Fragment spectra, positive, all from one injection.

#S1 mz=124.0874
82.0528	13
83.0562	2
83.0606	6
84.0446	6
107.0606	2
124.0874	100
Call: Ion formula C6H10N3+; adduct and structure open. Elutes at 7.3 min.
Fragment ions: 124.0874 = C6H10N3+ (precursor); 107.0606 = C6H7N2+ (loss of NH3); 83.0606 = C4H7N2+ (loss of C2H3N)

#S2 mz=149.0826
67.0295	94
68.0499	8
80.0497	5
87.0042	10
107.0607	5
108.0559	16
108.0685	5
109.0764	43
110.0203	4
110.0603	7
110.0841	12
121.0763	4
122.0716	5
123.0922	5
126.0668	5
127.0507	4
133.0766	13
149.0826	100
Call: Ion formula C7H9N4+; adduct and structure open. Elutes at 7.4 min.
Fragment ions: 149.0826 = C7H9N4+ (precursor); 122.0716 = C6H8N3+ (loss of HCN); 109.0764 = C6H9N2+ (loss of CN2); 108.0559 = C5H6N3+ (loss of C2H3N); 107.0607 = C6H7N2+ (loss of CH2N2); 80.0497 = C5H6N+ (loss of C2H3N3); 68.0499 = C4H6N+ (loss of C3H3N3); 67.0295 = C3H3N2+ (loss of C4H6N2)
Chance of each structure for C7H8N4 [M+H]+: (2,6-dimethylpyrimidin-4-yl)cyanamide, Cc1cc(NC#N)nc(C)n1: 0.07; 5,7-dimethyl-[1,2,4]triazolo[1,5-a]pyrimidine, Cc1cc(C)n2ncnc2n1: 0.03; other: 0.90

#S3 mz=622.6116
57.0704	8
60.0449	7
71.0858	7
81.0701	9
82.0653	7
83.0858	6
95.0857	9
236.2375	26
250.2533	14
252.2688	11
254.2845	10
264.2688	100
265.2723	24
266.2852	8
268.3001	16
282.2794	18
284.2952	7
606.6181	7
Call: Cer 18:1;O2/22:0, C40H79NO3, [M+H]+; ceramide by its class-specific fragments. Elutes at 7.3 min.
Fragment ions: 284.2952 = C18H38NO+; 282.2794 = C18H36NO+; 268.3001 = C18H38N+; 266.2852 = C18H36N+; 264.2688 = C18H34N+; 254.2845 = C17H36N+; 252.2688 = C17H34N+; 250.2533 = C17H32N+; 236.2375 = C16H30N+; 95.0857 = C7H11+; 83.0858 = C6H11+; 82.0653 = C5H8N+; 81.0701 = C6H9+; 71.0858 = C5H11+; 60.0449 = C2H6NO+; 57.0704 = C4H9+

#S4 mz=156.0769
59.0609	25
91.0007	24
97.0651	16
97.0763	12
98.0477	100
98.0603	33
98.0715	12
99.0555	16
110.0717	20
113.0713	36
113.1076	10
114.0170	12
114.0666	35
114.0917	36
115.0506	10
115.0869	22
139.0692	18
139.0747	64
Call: Ion formula C6H10N3O2+; adduct and structure open. Elutes at 7.4 min.
Fragment ions: 139.0747 = C6H9N3O+•; 115.0506 = C4H7N2O2+ (loss of C2H3N); 114.0666 = C4H8N3O+ (loss of C2H2O); 113.0713 = C5H9N2O+ (loss of HNCO); 110.0717 = C5H8N3+ (loss of CH2O2); 99.0555 = C4H7N2O+ (loss of C2H3NO); 98.0715 = C4H8N3+ (loss of C2H2O2); 98.0603 = C5H8NO+ (loss of CH2N2O); 97.0763 = C5H9N2+ (loss of CHNO2); 59.0609 = C2H7N2+ (loss of C4H3NO2)

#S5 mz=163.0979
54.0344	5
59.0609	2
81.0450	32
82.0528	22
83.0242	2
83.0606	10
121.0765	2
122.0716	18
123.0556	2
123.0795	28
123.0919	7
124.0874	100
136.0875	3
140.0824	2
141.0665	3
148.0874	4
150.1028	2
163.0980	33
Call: Ion formula C8H11N4+; adduct and structure open. Elutes at 7.5 min.
Fragment ions: 163.0980 = C8H11N4+ (precursor); 124.0874 = C6H10N3+ (loss of C2HN); 123.0919 = C7H11N2+ (loss of CN2); 123.0795 = C6H9N3+•; 122.0716 = C6H8N3+ (loss of C2H3N); 83.0606 = C4H7N2+ (loss of C4H4N2); 81.0450 = C4H5N2+ (loss of C4H6N2); 54.0344 = C3H4N+

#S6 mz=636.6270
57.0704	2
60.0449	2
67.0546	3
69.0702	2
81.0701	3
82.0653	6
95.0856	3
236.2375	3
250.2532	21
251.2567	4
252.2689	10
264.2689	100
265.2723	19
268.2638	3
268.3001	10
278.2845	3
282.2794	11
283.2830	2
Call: [M+H]+ of Cer 18:1;O2/23:0, C41H81NO3 (rule-based lipid annotation). Elutes at 7.5 min.
Fragment ions: 282.2794 = C18H36NO+; 268.3001 = C18H38N+; 264.2689 = C18H34N+; 252.2689 = C17H34N+; 250.2532 = C17H32N+; 82.0653 = C5H8N+

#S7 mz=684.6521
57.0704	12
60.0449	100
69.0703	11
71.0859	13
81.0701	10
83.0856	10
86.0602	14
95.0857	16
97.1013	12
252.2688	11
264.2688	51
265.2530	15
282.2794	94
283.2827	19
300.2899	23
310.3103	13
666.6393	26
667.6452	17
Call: Ion formula C42H86NO5+; adduct and structure open. Class: Sphingolipids. Elutes at 7.4 min.
Fragment ions: 666.6393 = C42H84NO4+ (loss of H2O); 310.3103 = C20H40NO+; 300.2899 = C18H38NO2+; 282.2794 = C18H36NO+; 265.2530 = C18H33O+; 264.2688 = C18H34N+; 252.2688 = C17H34N+; 97.1013 = C7H13+; 95.0857 = C7H11+; 86.0602 = C4H8NO+; 83.0856 = C6H11+; 81.0701 = C6H9+; 71.0859 = C5H11+; 69.0703 = C5H9+; 60.0449 = C2H6NO+; 57.0704 = C4H9+

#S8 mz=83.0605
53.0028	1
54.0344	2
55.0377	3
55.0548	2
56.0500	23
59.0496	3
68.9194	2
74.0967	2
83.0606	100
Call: Likely formula C4H6N2 ([M+H]+, ion C4H7N2+). Elutes at 7.4 min.
Fragment ions: 83.0606 = C4H7N2+ (precursor); 56.0500 = C3H6N+ (loss of HCN); 54.0344 = C3H4N+ (loss of CH3N)
Chance of each structure for C4H6N2 [M+H]+: 1-Methylimidazole, Cn1ccnc1: 0.36; 4-methylimidazole, Cc1cnc[nH]1: 0.07; other: 0.57

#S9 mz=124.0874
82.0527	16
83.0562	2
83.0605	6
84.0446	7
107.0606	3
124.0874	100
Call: Ion formula C6H10N3+; adduct and structure open. Elutes at 7.5 min.
Fragment ions: 124.0874 = C6H10N3+ (precursor); 107.0606 = C6H7N2+ (loss of NH3); 83.0605 = C4H7N2+ (loss of C2H3N)

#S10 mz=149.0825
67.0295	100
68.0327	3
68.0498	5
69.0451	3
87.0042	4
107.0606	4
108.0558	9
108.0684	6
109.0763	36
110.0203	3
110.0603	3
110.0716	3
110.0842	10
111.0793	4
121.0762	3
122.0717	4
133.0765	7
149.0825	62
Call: Ion formula C7H9N4+; adduct and structure open. Elutes at 7.5 min.
Fragment ions: 149.0825 = C7H9N4+ (precursor); 109.0763 = C6H9N2+ (loss of CN2); 108.0558 = C5H6N3+ (loss of C2H3N); 107.0606 = C6H7N2+ (loss of CH2N2); 68.0498 = C4H6N+ (loss of C3H3N3); 67.0295 = C3H3N2+ (loss of C4H6N2)

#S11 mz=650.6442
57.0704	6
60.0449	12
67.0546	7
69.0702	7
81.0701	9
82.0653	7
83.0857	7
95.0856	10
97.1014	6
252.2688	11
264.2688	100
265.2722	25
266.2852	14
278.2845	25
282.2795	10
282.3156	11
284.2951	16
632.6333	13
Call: Fragments are those of a ceramide. Mass fits Cer 18:1;O2/24:0, C42H83NO3, as [M+H]+. Elutes at 7.4 min.
Fragment ions: 632.6333 = C42H82NO2+ (loss of H2O); 284.2951 = C18H38NO+; 282.3156 = C19H40N+; 282.2795 = C18H36NO+; 278.2845 = C19H36N+; 266.2852 = C18H36N+; 264.2688 = C18H34N+; 252.2688 = C17H34N+; 97.1014 = C7H13+; 95.0856 = C7H11+; 83.0857 = C6H11+; 82.0653 = C5H8N+; 81.0701 = C6H9+; 69.0702 = C5H9+; 67.0546 = C5H7+; 60.0449 = C2H6NO+; 57.0704 = C4H9+

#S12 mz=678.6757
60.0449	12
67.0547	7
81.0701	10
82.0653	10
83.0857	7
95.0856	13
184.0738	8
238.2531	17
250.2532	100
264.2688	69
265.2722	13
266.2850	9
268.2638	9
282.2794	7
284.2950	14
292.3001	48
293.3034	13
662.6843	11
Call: Lipid: Cer 44:1;O2 (C44H87NO3, [M+H]+). Only the total of carbons and double bonds is known. Elutes at 7.5 min.
Fragment ions: 292.3001 = C20H38N+; 284.2950 = C18H38NO+; 282.2794 = C18H36NO+; 268.2638 = C17H34NO+; 266.2850 = C18H36N+; 264.2688 = C18H34N+; 250.2532 = C17H32N+; 238.2531 = C16H32N+; 95.0856 = C7H11+; 83.0857 = C6H11+; 82.0653 = C5H8N+; 81.0701 = C6H9+; 67.0547 = C5H7+; 60.0449 = C2H6NO+

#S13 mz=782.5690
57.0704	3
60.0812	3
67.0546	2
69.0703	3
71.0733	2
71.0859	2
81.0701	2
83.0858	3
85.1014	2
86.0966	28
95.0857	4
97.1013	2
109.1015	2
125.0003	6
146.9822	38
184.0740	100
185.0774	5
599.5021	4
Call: Ion formula C42H82NNaO8P+; adduct and structure open. Class: Glycerophospholipids. Elutes at 7.4 min.
Fragment ions: 146.9822 = C2H5NaO4P+; 86.0966 = C5H12N+

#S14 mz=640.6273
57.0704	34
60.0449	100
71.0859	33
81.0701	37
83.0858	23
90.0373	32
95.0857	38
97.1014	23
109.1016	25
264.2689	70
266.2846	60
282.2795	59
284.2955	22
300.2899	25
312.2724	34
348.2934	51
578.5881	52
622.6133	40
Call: Likely formula C40H81NO4 ([M+H]+, ion C40H82NO4+). Class: Sphingolipids. Elutes at 7.4 min.
Fragment ions: 622.6133 = C40H80NO3+ (loss of H2O); 578.5881 = C38H76NO2+ (loss of C2H6O2); 300.2899 = C18H38NO2+; 284.2955 = C18H38NO+; 282.2795 = C18H36NO+; 266.2846 = C18H36N+; 264.2689 = C18H34N+; 109.1016 = C8H13+; 97.1014 = C7H13+; 95.0857 = C7H11+; 83.0858 = C6H11+; 81.0701 = C6H9+; 71.0859 = C5H11+; 60.0449 = C2H6NO+; 57.0704 = C4H9+

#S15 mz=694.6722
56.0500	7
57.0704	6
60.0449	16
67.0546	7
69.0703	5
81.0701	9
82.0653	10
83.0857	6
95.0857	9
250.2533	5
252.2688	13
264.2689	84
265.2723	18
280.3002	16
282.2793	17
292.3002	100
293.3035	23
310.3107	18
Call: Likely formula C44H87NO4 ([M+H]+, ion C44H88NO4+). Class: Sphingolipids. Elutes at 7.4 min.
Fragment ions: 310.3107 = C20H40NO+; 292.3002 = C20H38N+; 282.2793 = C18H36NO+; 280.3002 = C19H38N+; 264.2689 = C18H34N+; 252.2688 = C17H34N+; 250.2533 = C17H32N+; 95.0857 = C7H11+; 83.0857 = C6H11+; 82.0653 = C5H8N+; 81.0701 = C6H9+; 69.0703 = C5H9+; 67.0546 = C5H7+; 60.0449 = C2H6NO+; 57.0704 = C4H9+; 56.0500 = C3H6N+

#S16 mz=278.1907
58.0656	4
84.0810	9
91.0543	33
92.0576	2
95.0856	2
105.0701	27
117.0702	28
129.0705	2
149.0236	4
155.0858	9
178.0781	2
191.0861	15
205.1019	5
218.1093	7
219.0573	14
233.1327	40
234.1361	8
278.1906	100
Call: Ion formula C20H24N+; adduct and structure open. Class: Dibenzocycloheptenes. Elutes at 7.4 min.
Fragment ions: 278.1906 = C20H24N+ (precursor); 233.1327 = C18H17+ (loss of C2H7N); 218.1093 = C17H14+•; 205.1019 = C16H13+ (loss of C4H11N); 191.0861 = C15H11+ (loss of C5H13N); 155.0858 = C12H11+; 129.0705 = C10H9+; 117.0702 = C9H9+; 105.0701 = C8H9+; 95.0856 = C7H11+; 91.0543 = C7H7+; 84.0810 = C5H10N+; 58.0656 = C3H8N+

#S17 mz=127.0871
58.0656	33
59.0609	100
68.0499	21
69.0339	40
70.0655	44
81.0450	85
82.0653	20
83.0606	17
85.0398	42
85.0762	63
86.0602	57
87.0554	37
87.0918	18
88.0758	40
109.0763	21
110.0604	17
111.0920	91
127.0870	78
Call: Ion formula C6H11N2O+; adduct and structure open. Elutes at 7.4 min.
Fragment ions: 127.0870 = C6H11N2O+ (precursor); 110.0604 = C6H8NO+ (loss of NH3); 109.0763 = C6H9N2+ (loss of H2O); 88.0758 = C4H10NO+ (loss of C2HN); 87.0554 = C3H7N2O+ (loss of C3H4); 86.0602 = C4H8NO+ (loss of C2H3N); 85.0762 = C4H9N2+ (loss of C2H2O); 85.0398 = C3H5N2O+ (loss of C3H6); 83.0606 = C4H7N2+ (loss of C2H4O); 82.0653 = C5H8N+ (loss of CH3NO); 81.0450 = C4H5N2+ (loss of C2H6O); 70.0655 = C4H8N+ (loss of C2H3NO); 69.0339 = C4H5O+ (loss of C2H6N2); 68.0499 = C4H6N+ (loss of C2H5NO); 59.0609 = C2H7N2+ (loss of C4H4O); 58.0656 = C3H8N+ (loss of C3H3NO)

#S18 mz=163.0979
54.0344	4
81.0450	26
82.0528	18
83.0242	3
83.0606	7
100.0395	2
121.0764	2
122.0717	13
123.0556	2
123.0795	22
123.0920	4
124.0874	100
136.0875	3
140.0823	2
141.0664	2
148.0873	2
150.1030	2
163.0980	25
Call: Ion formula C8H11N4+; adduct and structure open. Elutes at 7.3 min.
Fragment ions: 163.0980 = C8H11N4+ (precursor); 124.0874 = C6H10N3+ (loss of C2HN); 123.0920 = C7H11N2+ (loss of CN2); 123.0795 = C6H9N3+•; 122.0717 = C6H8N3+ (loss of C2H3N); 83.0606 = C4H7N2+ (loss of C4H4N2); 81.0450 = C4H5N2+ (loss of C4H6N2)

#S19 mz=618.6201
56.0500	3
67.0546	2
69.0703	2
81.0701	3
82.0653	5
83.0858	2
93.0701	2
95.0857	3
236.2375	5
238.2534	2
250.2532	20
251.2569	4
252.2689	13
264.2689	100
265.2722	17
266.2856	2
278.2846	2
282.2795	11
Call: Lipid: Cer 18:1;O2/23:0 (C41H81NO3, [M+H-H2O]+). Double-bond positions are not determined. Elutes at 7.5 min.
Fragment ions: 282.2795 = C18H36NO+; 264.2689 = C18H34N+; 252.2689 = C17H34N+; 250.2532 = C17H32N+; 236.2375 = C16H30N+; 82.0653 = C5H8N+

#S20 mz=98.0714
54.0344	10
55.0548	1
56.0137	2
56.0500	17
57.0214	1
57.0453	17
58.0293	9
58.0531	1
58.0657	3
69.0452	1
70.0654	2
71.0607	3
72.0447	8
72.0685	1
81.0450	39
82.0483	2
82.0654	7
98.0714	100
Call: Ion formula C4H8N3+; adduct and structure open. Elutes at 7.4 min.
Fragment ions: 98.0714 = C4H8N3+ (precursor); 81.0450 = C4H5N2+ (loss of NH3); 71.0607 = C3H7N2+ (loss of HCN); 58.0657 = C3H8N+ (loss of CN2); 57.0453 = C2H5N2+ (loss of C2H3N); 56.0500 = C3H6N+ (loss of CH2N2); 54.0344 = C3H4N+ (loss of CH4N2)

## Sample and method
Instrument: Q-Exactive
Sample: run type: blank
Study: assorted dataset
Repository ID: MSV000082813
